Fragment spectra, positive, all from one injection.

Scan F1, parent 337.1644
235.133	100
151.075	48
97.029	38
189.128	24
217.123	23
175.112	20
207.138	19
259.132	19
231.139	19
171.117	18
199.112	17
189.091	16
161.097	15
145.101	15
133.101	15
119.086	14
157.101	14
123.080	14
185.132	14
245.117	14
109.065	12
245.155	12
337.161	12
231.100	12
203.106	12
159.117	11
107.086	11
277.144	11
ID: Composition C18H25O6+; not identified further. Elutes at 430 s.
Peak formulas, by exact mass: 97.029 = C5H5O2+; 107.086 = C8H11+; 109.065 = C7H9O+; 119.086 = C9H11+; 123.080 = C8H11O+; 133.101 = C10H13+; 145.101 = C11H13+; 151.075 = C9H11O2+; 157.101 = C12H13+; 159.117 = C12H15+; 161.097 = C11H13O+; 171.117 = C13H15+; 175.112 = C12H15O+; 185.132 = C14H17+; 189.091 = C12H13O2+; 189.128 = C13H17O+; 199.112 = C14H15O+; 203.106 = C13H15O2+; 207.138 = C13H19O2+; 217.123 = C14H17O2+; 231.139 = C15H19O2+; 235.133 = C14H19O3+; 245.117 = C15H17O3+ (C3H8O3 lost); 245.155 = C16H21O2+ (C2H4O4 lost); 277.144 = C16H21O4+ (C2H4O2 lost)

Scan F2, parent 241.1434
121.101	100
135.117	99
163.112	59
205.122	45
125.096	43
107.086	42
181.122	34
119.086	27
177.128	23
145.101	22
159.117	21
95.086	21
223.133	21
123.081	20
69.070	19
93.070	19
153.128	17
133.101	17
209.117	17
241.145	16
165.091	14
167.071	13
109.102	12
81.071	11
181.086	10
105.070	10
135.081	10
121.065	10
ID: Likely formula C13H20O4 ([M+H]+, ion C13H21O4+). Elutes at 433 s.
Peak formulas, by exact mass: 69.070 = C5H9+; 81.071 = C6H9+; 93.070 = C7H9+; 95.086 = C7H11+; 105.070 = C8H9+; 107.086 = C8H11+; 109.102 = C8H13+; 119.086 = C9H11+; 121.065 = C8H9O+; 121.101 = C9H13+; 123.081 = C8H11O+; 125.096 = C8H13O+; 133.101 = C10H13+; 135.081 = C9H11O+; 135.117 = C10H15+; 145.101 = C11H13+ (C2H8O4 lost); 153.128 = C10H17O+ (C3H4O3 lost); 159.117 = C12H15+ (CH6O4 lost); 163.112 = C11H15O+ (C2H6O3 lost); 165.091 = C10H13O2+ (C3H8O2 lost); 167.071 = C9H11O3+ (C4H10O lost); 177.128 = C12H17O+ (CH2O2 + H2O lost); 181.086 = C10H13O3+ (C3H8O lost); 181.122 = C11H17O2+ (C2H4O2 lost); 205.122 = C13H17O2+ (2 H2O lost); 209.117 = C12H17O3+ (CH4O lost); 223.133 = C13H19O3+ (H2O lost); 241.145 = C13H21O4+ (precursor)

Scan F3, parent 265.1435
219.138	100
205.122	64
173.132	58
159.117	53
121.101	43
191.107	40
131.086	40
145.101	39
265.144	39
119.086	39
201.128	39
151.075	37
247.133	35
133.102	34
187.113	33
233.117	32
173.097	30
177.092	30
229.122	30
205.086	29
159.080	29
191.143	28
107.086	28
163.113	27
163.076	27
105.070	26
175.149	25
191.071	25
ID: Composition C15H21O4+; not identified further. Elutes at 439 s.
Peak formulas, by exact mass: 105.070 = C8H9+; 107.086 = C8H11+; 119.086 = C9H11+; 121.101 = C9H13+; 131.086 = C10H11+; 133.102 = C10H13+; 145.101 = C11H13+; 151.075 = C9H11O2+; 159.080 = C11H11O+; 159.117 = C12H15+; 163.076 = C10H11O2+; 163.113 = C11H15O+; 173.097 = C12H13O+ (C3H8O3 lost); 173.132 = C13H17+ (C2H4O4 lost); 175.149 = C13H19+ (C2H2O4 lost); 177.092 = C11H13O2+ (C4H8O2 lost); 187.113 = C13H15O+ (C2H6O3 lost); 191.071 = C11H11O3+ (C4H10O lost); 191.107 = C12H15O2+ (C3H6O2 lost); 191.143 = C13H19O+ (C2H2O3 lost); 201.128 = C14H17O+ (CH2O2 + H2O lost); 205.086 = C12H13O3+ (C3H8O lost); 205.122 = C13H17O2+ (C2H4O2 lost); 219.138 = C14H19O2+ (CH2O2 lost); 229.122 = C15H17O2+ (2 H2O lost); 247.133 = C15H19O3+ (H2O lost); 265.144 = C15H21O4+ (precursor)

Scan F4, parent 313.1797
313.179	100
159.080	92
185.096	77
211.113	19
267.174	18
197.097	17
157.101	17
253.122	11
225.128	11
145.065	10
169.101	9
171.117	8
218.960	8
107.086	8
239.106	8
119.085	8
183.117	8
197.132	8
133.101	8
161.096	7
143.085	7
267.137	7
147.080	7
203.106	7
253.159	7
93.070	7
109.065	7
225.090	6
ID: Composition C20H25O3+; not identified further. Elutes at 445 s.
Peak formulas, by exact mass: 93.070 = C7H9+; 107.086 = C8H11+; 109.065 = C7H9O+; 119.085 = C9H11+; 133.101 = C10H13+; 143.085 = C11H11+; 145.065 = C10H9O+; 147.080 = C10H11O+; 157.101 = C12H13+; 159.080 = C11H11O+; 161.096 = C11H13O+; 169.101 = C13H13+; 171.117 = C13H15+; 183.117 = C14H15+; 185.096 = C13H13O+; 197.097 = C14H13O+; 197.132 = C15H17+; 211.113 = C15H15O+; 225.128 = C16H17O+ (C4H8O2 lost); 253.122 = C17H17O2+ (C3H8O lost); 253.159 = C18H21O+ (C2H4O2 lost); 313.179 = C20H25O3+ (precursor)

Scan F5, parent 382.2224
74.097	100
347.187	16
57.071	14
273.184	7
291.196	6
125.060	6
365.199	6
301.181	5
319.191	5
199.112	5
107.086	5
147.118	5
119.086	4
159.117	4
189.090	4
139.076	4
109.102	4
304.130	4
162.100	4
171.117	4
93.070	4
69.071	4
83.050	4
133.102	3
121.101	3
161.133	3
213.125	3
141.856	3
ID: Composition C20H32NO6+; not identified further. Elutes at 447 s.
Peak formulas, by exact mass: 57.071 = C4H9+; 107.086 = C8H11+; 119.086 = C9H11+; 125.060 = C7H9O2+; 147.118 = C11H15+; 199.112 = C14H15O+; 291.196 = C18H27O3+ (C2H5NO3 lost); 301.181 = C19H25O3+ (CH7NO3 lost); 319.191 = C19H27O4+ (CH5NO2 lost)

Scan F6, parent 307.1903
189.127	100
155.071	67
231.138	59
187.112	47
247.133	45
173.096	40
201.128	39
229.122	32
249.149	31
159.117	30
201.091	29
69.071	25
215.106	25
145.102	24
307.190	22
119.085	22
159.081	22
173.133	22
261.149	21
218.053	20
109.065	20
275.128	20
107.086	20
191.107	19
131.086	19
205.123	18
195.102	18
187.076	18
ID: Composition C18H27O4+; not identified further. Elutes at 448 s.
Peak formulas, by exact mass: 69.071 = C5H9+; 107.086 = C8H11+; 109.065 = C7H9O+; 119.085 = C9H11+; 131.086 = C10H11+; 145.102 = C11H13+; 155.071 = C8H11O3+; 159.081 = C11H11O+; 159.117 = C12H15+; 173.096 = C12H13O+; 173.133 = C13H17+; 187.112 = C13H15O+; 189.127 = C13H17O+; 191.107 = C12H15O2+; 195.102 = C11H15O3+; 201.128 = C14H17O+; 205.123 = C13H17O2+; 229.122 = C15H17O2+ (C3H10O2 lost); 231.138 = C15H19O2+ (C3H8O2 lost); 247.133 = C15H19O3+ (C3H8O lost); 249.149 = C15H21O3+ (C3H6O lost); 261.149 = C16H21O3+ (C2H6O lost); 307.190 = C18H27O4+ (precursor)

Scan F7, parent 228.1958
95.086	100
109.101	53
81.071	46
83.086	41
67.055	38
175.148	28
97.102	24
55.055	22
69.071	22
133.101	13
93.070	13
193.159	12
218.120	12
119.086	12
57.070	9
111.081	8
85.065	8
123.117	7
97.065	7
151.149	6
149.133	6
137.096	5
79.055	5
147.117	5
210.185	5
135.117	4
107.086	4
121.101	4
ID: Composition C13H26NO2+; not identified further. Likely class: Fatty Acyls. Elutes at 452 s.
Peak formulas, by exact mass: 55.055 = C4H7+; 57.070 = C4H9+; 67.055 = C5H7+; 69.071 = C5H9+; 79.055 = C6H7+; 81.071 = C6H9+; 83.086 = C6H11+; 85.065 = C5H9O+; 93.070 = C7H9+; 95.086 = C7H11+; 97.065 = C6H9O+; 97.102 = C7H13+; 107.086 = C8H11+; 109.101 = C8H13+; 111.081 = C7H11O+; 119.086 = C9H11+; 121.101 = C9H13+; 123.117 = C9H15+; 133.101 = C10H13+ (C3H13NO2 lost); 135.117 = C10H15+ (C3H11NO2 lost); 147.117 = C11H15+ (C2H11NO2 lost); 149.133 = C11H17+ (C2H9NO2 lost); 151.149 = C11H19+ (C2H7NO2 lost); 175.148 = C13H19+ (2 H2O + NH3 lost); 193.159 = C13H21O+ (H2O + NH3 lost); 210.185 = C13H24NO+ (H2O lost)

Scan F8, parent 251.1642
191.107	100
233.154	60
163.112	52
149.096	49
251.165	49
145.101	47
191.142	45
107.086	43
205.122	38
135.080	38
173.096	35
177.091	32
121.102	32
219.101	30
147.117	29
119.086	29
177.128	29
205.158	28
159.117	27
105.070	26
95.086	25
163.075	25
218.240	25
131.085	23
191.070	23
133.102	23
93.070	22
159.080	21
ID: Likely formula C15H22O3 ([M+H]+, ion C15H23O3+). Elutes at 456 s.
Peak formulas, by exact mass: 93.070 = C7H9+; 95.086 = C7H11+; 105.070 = C8H9+; 107.086 = C8H11+; 119.086 = C9H11+; 121.102 = C9H13+; 131.085 = C10H11+; 133.102 = C10H13+; 135.080 = C9H11O+; 145.101 = C11H13+; 147.117 = C11H15+; 149.096 = C10H13O+; 159.117 = C12H15+ (C3H8O3 lost); 163.075 = C10H11O2+ (C5H12O lost); 163.112 = C11H15O+ (C4H8O2 lost); 173.096 = C12H13O+ (C3H10O2 lost); 177.091 = C11H13O2+ (C4H10O lost); 177.128 = C12H17O+ (C3H6O2 lost); 191.107 = C12H15O2+ (C3H8O lost); 205.122 = C13H17O2+ (C2H6O lost); 205.158 = C14H21O+ (CH2O2 lost); 233.154 = C15H21O2+ (H2O lost); 251.165 = C15H23O3+ (precursor)

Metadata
Source given for the study: environmental samples
Instrument: Q Exactive HF
Preparation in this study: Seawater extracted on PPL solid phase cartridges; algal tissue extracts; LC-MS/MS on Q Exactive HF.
Extract: PPL solid phase extraction
Material: seawater dissolved organic matter
Water position: Mid_water
Setting: kelp forest site 1
Data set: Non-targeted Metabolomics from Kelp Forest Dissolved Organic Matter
